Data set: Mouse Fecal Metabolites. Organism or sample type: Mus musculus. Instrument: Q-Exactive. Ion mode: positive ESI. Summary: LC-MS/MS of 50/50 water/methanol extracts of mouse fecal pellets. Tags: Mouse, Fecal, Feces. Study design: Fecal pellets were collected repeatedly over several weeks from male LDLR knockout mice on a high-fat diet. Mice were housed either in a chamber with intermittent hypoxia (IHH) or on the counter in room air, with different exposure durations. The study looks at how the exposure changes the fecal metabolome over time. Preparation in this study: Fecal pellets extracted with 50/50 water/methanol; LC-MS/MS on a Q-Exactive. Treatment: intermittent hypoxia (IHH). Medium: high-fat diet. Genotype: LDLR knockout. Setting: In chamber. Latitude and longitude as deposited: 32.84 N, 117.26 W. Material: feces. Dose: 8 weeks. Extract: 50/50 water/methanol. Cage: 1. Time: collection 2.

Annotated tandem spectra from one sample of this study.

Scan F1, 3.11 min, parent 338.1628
{"peak_list": [[70.0654, 11, "C4H8N+"], [81.0701, 16, "C6H9+"], [83.0857, 19, "C6H11+"], [86.0965, 31, "C5H12N+"], [93.0700, 14, "C7H9+"], [120.0812, 11, "C8H10N+"], [124.0759, 41, "C7H10NO+"], [126.0222, 90, "C2H8NO3S+"], [126.0916, 12, "C7H12NO+"], [149.1327, 17, "C11H17+"], [164.0706, 21, "C9H10NO2+"], [166.1592, 13, "C11H20N+"], [212.1649, 12, "C12H22NO2+"], [274.1476, 16, "C13H24NO3S+ loss of CH2O2 + H2O"], [302.1414, 100, "C14H24NO4S+ loss of 2 H2O"], [303.1443, 24], [305.1383, 10], [320.1522, 38, "C14H26NO5S+ loss of H2O"]]}
Call: C14H28NO6S+; most likely C14H27NO6S as [M+H]+. No structure assigned. Confidence 0.91.
Chance of each structure for C14H27NO6S [M+H]+: 18% O=C(O)CCCCCCCCCCC(=O)NCCS(=O)(=O)O (in silico); 82% other

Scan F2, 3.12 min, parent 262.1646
{"peak_list": [[86.0964, 31], [109.1013, 14, "C8H13+"], [111.0441, 23, "C6H7O2+"], [120.0809, 94], [121.0843, 17], [153.1293, 9], [163.1116, 28, "C11H15O+ loss of CH9NO4"], [181.1223, 43, "C11H17O2+ loss of CH7NO3"], [188.1463, 14], [191.1067, 56, "C12H15O2+ loss of H9NO3"], [192.1130, 10], [209.1174, 17, "C12H17O3+ loss of 2 H2O + NH3"], [216.1019, 24], [216.1415, 12], [227.1276, 100, "C12H19O4+ loss of H2O + NH3"], [228.1310, 16], [233.1645, 10], [262.1637, 12, "C12H24NO5+ precursor"]]}
Call: Composition C12H24NO5+; not identified further. Confidence 1.00.

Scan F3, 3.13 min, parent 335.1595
{"peak_list": [[86.0965, 5, "C5H12N+"], [210.1125, 12, "C11H16NO3+"], [229.1333, 10, "C14H17N2O+"], [243.1124, 14, "C14H15N2O2+ loss of C3H8O3"], [257.1280, 100, "C15H17N2O2+ loss of C2H6O3"], [258.1312, 20], [259.1436, 6, "C15H19N2O2+ loss of C2H4O3"], [285.1226, 83, "C16H17N2O3+ loss of CH6O2"], [286.1258, 18], [302.1614, 9], [303.1330, 67, "C16H19N2O4+ loss of CH4O"], [304.1362, 14]]}
Call: C17H23N2O5+; most likely C17H22N2O5 as [M+H]+. No structure assigned. Confidence 0.98.

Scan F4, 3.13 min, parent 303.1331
{"peak_list": [[124.0758, 20, "C7H10NO+"], [126.0221, 7], [138.0915, 5, "C8H12NO+"], [180.1019, 100, "C10H14NO2+"], [181.1053, 10], [212.1071, 4, "C14H14NO+ loss of C2H5NO3"], [229.0983, 4, "C13H13N2O2+ loss of C3H6O2"], [229.1332, 16, "C14H17N2O+ loss of C2H2O3"], [243.1124, 21, "C14H15N2O2+ loss of C2H4O2"], [257.1280, 98, "C15H17N2O2+ loss of CH2O2"], [258.1114, 15, "C15H16NO3+ loss of CH3NO"], [258.1319, 13], [285.1226, 82, "C16H17N2O3+ loss of H2O"], [286.1275, 16], [303.1336, 18, "C16H19N2O4+ precursor"]]}
Call: Composition C16H19N2O4+; not identified further. Confidence 0.99.

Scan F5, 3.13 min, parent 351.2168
{"peak_list": [[81.0700, 27, "C6H9+"], [86.0964, 7], [95.0854, 7, "C7H11+"], [107.0855, 9, "C8H11+"], [133.1013, 11, "C10H13+"], [157.1010, 6, "C12H13+"], [159.1168, 9, "C12H15+"], [211.1480, 6], [213.1638, 18, "C16H21+"], [215.1796, 11, "C16H23+"], [227.1068, 8], [233.1169, 14, "C14H17O3+"], [251.1790, 13, "C19H23+"], [269.1894, 7, "C19H25O+ loss of CH6O4"], [297.1841, 30, "C20H25O2+ loss of 3 H2O"], [298.1875, 8], [315.1949, 100, "C20H27O3+ loss of 2 H2O"], [316.1982, 29]]}
Call: C20H31O5+; most likely C20H30O5 as [M+H]+. No structure assigned. Confidence 0.96.

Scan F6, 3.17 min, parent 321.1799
{"peak_list": [[55.0547, 9, "C4H7+"], [83.0855, 18, "C6H11+"], [108.0807, 58, "C7H10N+"], [126.0914, 48, "C7H12NO+"], [136.0758, 18, "C8H10NO+"], [150.0913, 79, "C9H12NO+"], [151.0948, 9], [168.1018, 100, "C9H14NO2+"], [169.1053, 12], [178.0862, 57, "C10H12NO2+"], [179.0897, 7], [196.0970, 27, "C10H14NO3+"], [275.1746, 30, "C16H23N2O2+ loss of CH2O2"], [276.1779, 7], [293.1847, 7, "C16H25N2O3+ loss of CO"], [303.1690, 25, "C17H23N2O3+ loss of H2O"], [304.1719, 6], [321.1793, 8, "C17H25N2O4+ precursor"]]}
Call: C17H25N2O4+; most likely C17H24N2O4 as [M+H]+. No structure assigned. Confidence 0.92.

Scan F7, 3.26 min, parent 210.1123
{"peak_list": [[81.0707, 1, "C6H9+"], [86.0970, 1, "C5H12N+"], [91.0545, 1, "C7H7+"], [93.0706, 1, "C7H9+"], [105.0706, 1, "C8H9+"], [107.0868, 1], [109.0656, 1, "C7H9O+"], [121.1021, 1, "C9H13+ loss of C2H3NO3"], [124.0771, 1], [133.1030, 2], [136.0759, 11, "C8H10NO+ loss of C3H6O2"], [147.1186, 1], [150.0916, 3, "C9H12NO+ loss of C2H4O2"], [151.1010, 2], [151.1123, 1, "C10H15O+ loss of CHNO2"], [195.0894, 3, "C10H13NO3+•"], [196.1266, 1], [210.1127, 100, "C11H16NO3+ precursor"]]}
Call: Composition C11H16NO3+; not identified further. Confidence 0.99.

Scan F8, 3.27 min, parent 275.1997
{"peak_list": [[81.0700, 27, "C6H9+"], [93.0698, 11, "C7H9+"], [95.0855, 100, "C7H11+"], [107.0856, 43, "C8H11+"], [109.1012, 24, "C8H13+"], [121.1013, 84, "C9H13+"], [123.0819, 11], [126.0221, 19], [133.1031, 11], [139.1120, 14, "C9H15O+"], [147.0805, 12, "C10H11O+"], [167.1089, 14], [173.1326, 17, "C13H17+"], [188.0709, 19], [229.1587, 13, "C16H21O+ loss of C2H6O"], [229.1947, 38, "C17H25+ loss of CH2O2"], [230.1980, 13], [231.1740, 22, "C16H23O+ loss of C2H4O"]]}
Call: Composition C18H27O2+; not identified further. Confidence 1.00.

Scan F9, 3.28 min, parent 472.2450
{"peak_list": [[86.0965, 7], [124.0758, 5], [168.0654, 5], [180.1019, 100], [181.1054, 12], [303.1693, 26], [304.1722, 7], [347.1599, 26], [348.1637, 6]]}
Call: No confident match or formula.

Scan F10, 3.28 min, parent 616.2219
{"peak_list": [[70.0654, 14, "C4H8N+"], [72.0810, 11, "C4H10N+"], [86.0965, 24, "C5H12N+"], [120.0822, 5], [126.0220, 9, "C2H8NO3S+"], [148.0040, 100], [375.2367, 6], [393.2398, 46], [394.2444, 14], [395.2552, 6, "C24H36NaO3+"], [411.2507, 55, "C24H36NaO4+"], [412.2538, 17], [462.2748, 5], [500.2433, 6], [518.2541, 14, "C26H41NNaO6S+ loss of H2O4S"], [536.2661, 57, "C26H43NNaO7S+ loss of SO3"], [537.2679, 21], [538.2797, 5]]}
Call: C26H43NNaO10S2+; most likely C26H43NO10S2 as [M+Na]+. No structure assigned. Confidence 0.97.
Chance of each structure for C26H43NO10S2 [M+Na]+: 7% CC(CCC(=O)NCCS(=O)(=O)O)C1CCC2C3C(=O)CC4CC(OS(=O)(=O)O)CCC4(C)C3CC(O)C12C (in silico); 4% CC(CCC(=O)NCCS(=O)(=O)O)C1CCC2C3C(OS(=O)(=O)O)CC4CC(=O)CCC4(C)C3CC(O)C12C (in silico); 89% other

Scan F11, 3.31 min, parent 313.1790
{"peak_list": [[95.0854, 7, "C7H11+"], [107.0855, 5, "C8H11+"], [123.0441, 5, "C7H7O2+"], [145.1012, 5, "C11H13+"], [147.0804, 14, "C10H11O+"], [173.0961, 12, "C12H13O+"], [187.1118, 10, "C13H15O+"], [197.0966, 4, "C14H13O+"], [199.1118, 4, "C14H15O+"], [209.1325, 11, "C16H17+"], [211.1117, 41, "C15H15O+"], [212.1151, 8], [225.1273, 6, "C16H17O+ loss of C4H8O2"], [249.1633, 11, "C19H21+ loss of CH2O2 + H2O"], [267.1737, 100, "C19H23O+ loss of CH2O2"], [268.1771, 26], [269.1890, 9, "C19H25O+ loss of CO2"], [313.1793, 10, "C20H25O3+ precursor"]]}
Call: Composition C20H25O3+; not identified further. Confidence 1.00.

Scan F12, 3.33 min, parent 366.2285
{"peak_list": [[59.0495, 8, "C3H7O+"], [95.0854, 5, "C7H11+"], [126.0221, 7], [173.0962, 5, "C12H13O+"], [187.1118, 5, "C13H15O+"], [209.1326, 10], [211.1118, 25], [212.1152, 5], [249.1634, 7, "C19H21+"], [267.1738, 100, "C19H23O+ loss of CH9NO4"], [268.1771, 24], [285.1841, 25, "C19H25O2+ loss of CH7NO3"], [286.1877, 6], [313.1789, 18, "C20H25O3+ loss of 2 H2O + NH3"], [314.1825, 5], [331.1896, 38, "C20H27O4+ loss of H2O + NH3"], [332.1929, 10]]}
Call: C20H32NO5+; most likely C20H28O5 as [M+NH4]+. No structure assigned. Confidence 0.95.

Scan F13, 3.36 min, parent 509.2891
{"peak_list": [[60.0813, 23, "C3H10N+"], [70.0653, 28, "C4H8N+"], [72.0810, 21, "C4H10N+"], [81.0700, 18, "C6H9+"], [85.0285, 85, "C4H5O2+"], [86.0965, 57, "C5H12N+"], [95.0856, 19, "C7H11+"], [107.0866, 15, "C8H11+"], [109.1013, 18, "C8H13+"], [120.0809, 25, "C8H10N+"], [126.0221, 83, "C2H8NO3S+"], [144.1020, 25, "C7H14NO2+"], [177.1660, 16], [180.1020, 64, "C10H14NO2+"], [206.0813, 44, "C11H12NO3+"], [259.1900, 29, "C14H27O4+"], [384.2742, 44, "C21H38NO5+"], [509.2892, 100, "C23H45N2O8S+ precursor"]]}
Call: C23H45N2O8S+; most likely C23H44N2O8S as [M+H]+. No structure assigned. Class: Fatty Acyls. Confidence 0.91.
Chance of each structure for C23H44N2O8S [M+H]+: 21% C[N+](C)(C)CC(CC(=O)[O-])OC(=O)CCCCCCCCCCCCC(=O)NCCS(=O)(=O)O (in silico); 79% other

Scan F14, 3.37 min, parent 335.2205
{"peak_list": [[81.0700, 22, "C6H9+"], [93.0709, 23, "C7H9+"], [95.0855, 27, "C7H11+"], [107.0855, 20, "C8H11+"], [109.1024, 25], [121.1013, 20, "C9H13+"], [133.1030, 21], [135.1169, 21, "C10H15+"], [147.1169, 30, "C11H15+"], [149.1325, 23, "C11H17+"], [210.1126, 32], [253.1946, 35, "C19H25+ loss of CH6O4"], [271.2047, 64, "C19H27O+ loss of CH2O2 + H2O"], [289.2151, 100, "C19H29O2+ loss of CH2O2"], [290.2185, 22], [299.1992, 25, "C20H27O2+ loss of 2 H2O"], [317.2165, 22], [335.2213, 20, "C20H31O4+ precursor"]]}
Call: C20H31O4+; most likely C20H30O4 as [M+H]+. No structure assigned. Confidence 0.94.
Chance of each structure for C20H30O4 [M+H]+: 17% Agathic acid, C=C1CCC2C(C)(C(=O)O)CCCC2(C)C1CCC(C)=CC(=O)O; 11% C=CC1(C)CC(O)C2(CCC3C(C)(C(=O)O)CCCC3(C)C2=O)C1; 7% CC1(C(=O)O)CCCC2(C)C3CCC4CC3(CCC12)CC4C(=O)O; 65% other

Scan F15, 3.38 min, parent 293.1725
{"peak_list": [[81.0700, 15, "C6H9+"], [95.0854, 23, "C7H11+"], [107.0491, 15], [107.0855, 16, "C8H11+"], [119.0857, 15, "C9H11+"], [133.1014, 17, "C10H13+"], [145.1011, 14, "C11H13+"], [151.1118, 26, "C10H15O+"], [159.1166, 17, "C12H15+"], [171.1192, 15], [173.0961, 18, "C12H13O+"], [201.1639, 16, "C15H21+ loss of C2H4O4"], [211.1484, 22, "C16H19+ loss of CH6O4"], [229.1584, 100, "C16H21O+ loss of CH2O2 + H2O"], [230.1618, 21], [247.1688, 93, "C16H23O2+ loss of CH2O2"], [248.1716, 20], [275.1684, 21]]}
Call: Level 3: related to the [M+H]+ ion of a known compound, CC(C(=O)O)=C1CCC2(C)CCC(O)C(C)C2C1=O, with +C2H2 (+26.0157 Da). (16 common, 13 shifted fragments) Ion C17H25O4+, neutral C17H24O4. The formula is firmer than the structure.

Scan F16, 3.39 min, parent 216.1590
{"peak_list": [[57.0704, 13, "C4H9+"], [72.0811, 7, "C4H10N+"], [85.0648, 12, "C5H9O+"], [86.0964, 100, "C5H12N+"], [87.1006, 6], [132.1020, 42, "C6H14NO2+ loss of C5H8O"], [170.1538, 8, "C10H20NO+ loss of CH2O2"]]}
Call: C11H22NO3+; most likely C11H21NO3 as [M+H]+. No structure assigned. Confidence 0.99.

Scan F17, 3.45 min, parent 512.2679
{"peak_list": [[93.0699, 6, "C7H9+"], [95.0855, 7, "C7H11+"], [105.0699, 8, "C8H9+"], [107.0856, 7, "C8H11+"], [126.0221, 100, "C2H8NO3S+"], [133.1013, 6, "C10H13+"], [145.1013, 7, "C11H13+"], [147.1169, 8, "C11H15+"], [159.1168, 7, "C12H15+"], [208.0638, 12, "C7H14NO4S+"], [323.2363, 8], [333.2207, 6], [351.2316, 8, "C24H31O2+"], [369.2429, 7, "C24H33O3+"], [387.2528, 20, "C24H35O4+"], [388.2565, 6], [448.2517, 7], [476.2471, 7]]}
Call: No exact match. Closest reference: taurohyocholic acid, CC(CCC(=O)NCCS(=O)(=O)O)C1CCC2C3C(O)C(O)C4CC(O)CCC4(C)C3CCC12C ([M+H-2H2O]+ 480.2778), shifted by +31.9898 (+O2). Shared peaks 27, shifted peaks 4. Ion formula C26H42NO7S+. Probably two more oxygens; the site is not known. The formula is firmer than the structure.

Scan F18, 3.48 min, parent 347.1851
{"peak_list": [[95.0855, 9, "C7H11+"], [107.0854, 12, "C8H11+"], [126.0219, 12], [159.0804, 12, "C11H11O+"], [161.0596, 11, "C10H9O2+"], [201.0911, 100, "C13H13O2+"], [202.0944, 18], [211.1116, 17, "C15H15O+"], [213.0909, 10, "C14H13O2+"], [227.1065, 13, "C15H15O2+"], [267.1736, 80, "C19H23O+ loss of CH4O4"], [283.1683, 31, "C19H23O2+ loss of CH2O2 + H2O"], [285.1841, 24, "C19H25O2+ loss of CH2O3"], [313.1787, 13], [329.1741, 61, "C20H25O4+ loss of H2O"], [330.1772, 16], [331.1893, 31], [347.1851, 16, "C20H27O5+ precursor"]]}
Call: Composition C20H27O5+; not identified further. Confidence 1.00.

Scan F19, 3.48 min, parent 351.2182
{"peak_list": [[81.0699, 36, "C6H9+"], [95.0855, 46, "C7H11+"], [107.0854, 39, "C8H11+"], [126.0221, 49], [150.0913, 52], [157.1010, 32, "C12H13+"], [251.1789, 36, "C19H23+"], [257.1895, 49, "C18H25O+ loss of C2H6O4"], [269.1894, 98, "C19H25O+ loss of CH6O4"], [275.1747, 39], [287.2041, 69], [289.2150, 63, "C19H29O2+ loss of CH2O3"], [303.1943, 93, "C19H27O3+ loss of CH4O2"], [305.2098, 40, "C19H29O3+ loss of CH2O2"], [315.1949, 64, "C20H27O3+ loss of 2 H2O"], [333.2050, 100, "C20H29O4+ loss of H2O"], [334.2081, 36], [351.2157, 96, "C20H31O5+ precursor"]]}
Call: C20H31O5+; most likely C20H30O5 as [M+H]+. No structure assigned. Confidence 0.93.

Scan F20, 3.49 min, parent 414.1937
{"peak_list": [[69.0702, 6, "C5H9+"], [81.0699, 7, "C6H9+"], [86.0964, 6, "C5H12N+"], [95.0854, 7, "C7H11+"], [107.0854, 5, "C8H11+"], [109.1011, 7, "C8H13+"], [123.1168, 7, "C9H15+"], [126.0220, 43, "C2H8NO3S+"], [139.1119, 7, "C9H15O+"], [151.0753, 100, "C9H11O2+"], [152.0787, 11], [163.0751, 7, "C10H11O2+"], [177.0911, 5, "C11H13O2+"], [191.1066, 20, "C12H15O2+"], [264.1258, 16, "C11H22NO4S+"], [271.1728, 7, "C15H27O2S+"], [276.1257, 10, "C12H22NO4S+"], [289.1785, 9, "C18H25O3+"]]}
Call: C20H32NO6S+; most likely C20H31NO6S as [M+H]+. No structure assigned. Confidence 0.94.
Chance of each structure for C20H31NO6S [M+H]+: 19% Cc1c(O)cc2c(c1C)OC(C)(CCCC(C)C(=O)NCCS(=O)(=O)O)CC2 (in silico); 81% other

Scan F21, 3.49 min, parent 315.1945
{"peak_list": [[95.0854, 15, "C7H11+"], [109.1013, 10, "C8H13+"], [131.0857, 12, "C10H11+"], [133.1012, 11, "C10H13+"], [145.1012, 38, "C11H13+"], [147.0804, 20, "C10H11O+"], [149.0960, 11, "C10H13O+"], [157.1010, 12, "C12H13+"], [175.1117, 46, "C12H15O+"], [195.1170, 13, "C15H15+"], [251.1790, 40, "C19H23+ loss of CH2O2 + H2O"], [252.1823, 10], [253.1948, 10, "C19H25+ loss of CH2O3"], [269.1893, 100, "C19H25O+ loss of CH2O2"], [270.1927, 25], [297.1839, 16, "C20H25O2+ loss of H2O"], [297.2206, 10], [315.1950, 44, "C20H27O3+ precursor"]]}
Call: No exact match. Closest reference: 7-hydroxy-1,4a-dimethyl-9-oxo-7-propan-2-yl-2,3,4,4b,5,6,10,10a-octahydrophenanthrene-1-carboxylic acid, CC(C)C1(O)C=C2C(=O)CC3C(C)(C(=O)O)CCCC3(C)C2CC1 ([M+H-H2O]+ 317.2111), shifted by -2.0157 (-H2). (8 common, 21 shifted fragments) Ion formula C20H27O3+. The scaffold is a hypothesis. Co-elutes with F19, which gives this ion as a fragment: possibly formed in the source.

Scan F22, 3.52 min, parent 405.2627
{"peak_list": [[81.0699, 24, "C6H9+"], [85.0648, 29, "C5H9O+"], [95.0854, 45, "C7H11+"], [107.0855, 29, "C8H11+"], [109.1012, 25, "C8H13+"], [121.1011, 27, "C9H13+"], [145.1013, 27, "C11H13+"], [159.1167, 33, "C12H15+"], [167.1432, 31, "C11H19O+"], [209.1326, 45, "C16H17+"], [227.1432, 25, "C16H19O+"], [333.2203, 50, "C24H29O+ loss of H8O4"], [351.2316, 100, "C24H31O2+ loss of 3 H2O"], [352.2343, 28], [353.2469, 52], [369.2423, 80, "C24H33O3+ loss of 2 H2O"], [371.2579, 46], [387.2522, 56, "C24H35O4+ loss of H2O"]]}
Call: Precursor ion composition C24H37O5+; no structure assigned.

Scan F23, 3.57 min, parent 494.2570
{"peak_list": [[119.0856, 6, "C9H11+"], [126.0220, 49, "C2H8NO3S+"], [155.0854, 8, "C12H11+"], [173.0961, 7, "C12H13O+"], [183.1170, 5, "C14H15+"], [197.1326, 7, "C15H17+"], [199.1482, 6, "C15H19+"], [208.0638, 7, "C7H14NO4S+"], [209.1325, 100, "C16H17+"], [210.1359, 19], [227.1428, 10, "C16H19O+"], [315.2098, 8, "C24H27+"], [333.2205, 27, "C24H29O+"], [334.2238, 7], [351.2315, 19, "C24H31O2+"], [352.2349, 6], [476.2465, 15, "C26H38NO5S+ loss of H2O"], [477.2495, 6]]}
Call: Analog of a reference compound (CC(CCC(=O)NCCS(=O)(=O)O)C1CCC2C3C=CC4CC(=O)CCC4(C)C3CC(O)C12C); mass difference -2.0157, -H2. (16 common, 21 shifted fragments) Formula C26H39NO6S, [M+H]+. Probably two fewer hydrogens (one more ring or double bond); the site is not known. The link is tentative.

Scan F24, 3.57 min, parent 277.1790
{"peak_list": [[81.0700, 58, "C6H9+"], [91.0543, 15, "C7H7+"], [93.0699, 21, "C7H9+"], [95.0855, 25, "C7H11+"], [105.0700, 25, "C8H9+"], [107.0855, 23, "C8H11+"], [109.1014, 19, "C8H13+"], [121.1013, 30, "C9H13+"], [123.0803, 22, "C8H11O+"], [131.0855, 34, "C10H11+"], [133.1014, 16, "C10H13+"], [147.1188, 19], [157.1012, 36, "C12H13+"], [171.1192, 18], [213.1638, 100, "C16H21+ loss of CH2O2 + H2O"], [214.1705, 25], [231.1741, 69, "C16H23O+ loss of CH2O2"], [259.1685, 45, "C17H23O2+ loss of H2O"]]}
Call: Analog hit: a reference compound | C=C1CCC2C(C)(C(=O)O)CCCC2(C)C1CCC(=CCO)CO | [M+H-H2O]+ | delta -42.0470 | -C3H6. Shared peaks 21, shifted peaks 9. That gives C17H25O3+. The link is tentative.

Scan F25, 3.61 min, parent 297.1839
{"peak_list": [[111.0441, 8, "C6H7O2+"], [113.0597, 6, "C6H9O2+"], [131.0856, 4, "C10H11+"], [143.0857, 5, "C11H11+"], [147.1169, 6, "C11H15+"], [167.0854, 8, "C13H11+"], [173.1326, 15, "C13H17+"], [181.1012, 6, "C14H13+"], [187.1484, 5, "C14H19+"], [197.1330, 5, "C15H17+"], [209.1325, 100, "C16H17+ loss of C4H8O2"], [210.1359, 19], [237.1271, 7, "C17H17O+ loss of C3H8O"], [251.1790, 76, "C19H23+ loss of CH2O2"], [252.1823, 20], [297.1839, 46, "C20H25O2+ precursor"]]}
Call: C20H25O2+; most likely C20H24O2 as [M+H]+. No structure assigned. Confidence 0.95.
Chance of each structure for C20H24O2 [M+H]+: 44% CC(C)c1ccc2c(c1)CCC1C3=C(CCC21C)C(=O)OC3; 56% other

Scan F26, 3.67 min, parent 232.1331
{"peak_list": [[176.1070, 11, "C11H14NO+ loss of C3H4O"], [189.1149, 7], [204.1384, 100, "C13H18NO+ loss of CO"], [205.1417, 17], [232.1330, 12, "C14H18NO2+ precursor"]]}
Call: Composition C14H18NO2+; not identified further. Confidence 1.00.

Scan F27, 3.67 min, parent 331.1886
{"peak_list": [[81.0700, 8, "C6H9+"], [95.0855, 9, "C7H11+"], [107.0855, 8, "C8H11+"], [109.1012, 9, "C8H13+"], [119.0856, 7, "C9H11+"], [121.1012, 6, "C9H13+"], [126.0220, 22], [133.1013, 6, "C10H13+"], [145.0648, 19, "C10H9O+"], [147.0808, 7, "C10H11O+"], [163.0753, 25, "C10H11O2+"], [267.1742, 10, "C19H23O+ loss of CH2O2 + H2O"], [269.1893, 7, "C19H25O+ loss of CH2O3"], [285.1840, 10, "C19H25O2+ loss of CH2O2"], [287.1997, 11, "C19H27O2+ loss of CO2"], [313.1796, 11, "C20H25O3+ loss of H2O"], [315.1960, 6], [331.1896, 100, "C20H27O4+ precursor"]]}
Call: Composition C20H27O4+; not identified further. Confidence 0.99.

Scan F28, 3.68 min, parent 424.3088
{"peak_list": [[59.0495, 21, "C3H7O+"], [95.0855, 18, "C7H11+"], [107.0856, 15, "C8H11+"], [121.1011, 15, "C9H13+"], [126.0220, 16], [159.1168, 16, "C12H15+"], [165.0910, 54, "C10H13O2+"], [203.1072, 13, "C13H15O2+"], [257.1651, 18], [300.1822, 30, "C15H26NO5+"], [301.1817, 17], [325.2520, 13, "C23H33O+ loss of CH9NO4"], [335.2366, 24, "C24H31O+ loss of H11NO4"], [353.2471, 84, "C24H33O2+ loss of H9NO3"], [354.2507, 23], [371.2578, 100, "C24H35O3+ loss of 2 H2O + NH3"], [372.2609, 26], [389.2686, 32, "C24H37O4+ loss of H2O + NH3"]]}
Call: Composition C24H42NO5+; not identified further. Confidence 1.00.

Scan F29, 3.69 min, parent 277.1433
{"peak_list": [[81.0699, 22, "C6H9+"], [93.0699, 28, "C7H9+"], [95.0855, 33, "C7H11+"], [107.0857, 21, "C8H11+"], [121.1013, 40, "C9H13+"], [123.0804, 31, "C8H11O+"], [149.0233, 22, "C8H5O3+"], [165.0910, 42, "C10H13O2+"], [189.0941, 24], [213.1311, 20], [213.1666, 20], [215.1065, 30, "C14H15O2+ loss of C2H6O2"], [217.1226, 26, "C14H17O2+ loss of C2H4O2"], [231.1377, 100, "C15H19O2+ loss of CH2O2"], [231.1777, 37], [232.1445, 20, "C15H20O2+•"], [241.1220, 33, "C16H17O2+ loss of 2 H2O"], [259.1323, 72, "C16H19O3+ loss of H2O"]]}
Call: Level 4: C16H20O4 | [M+H]+.
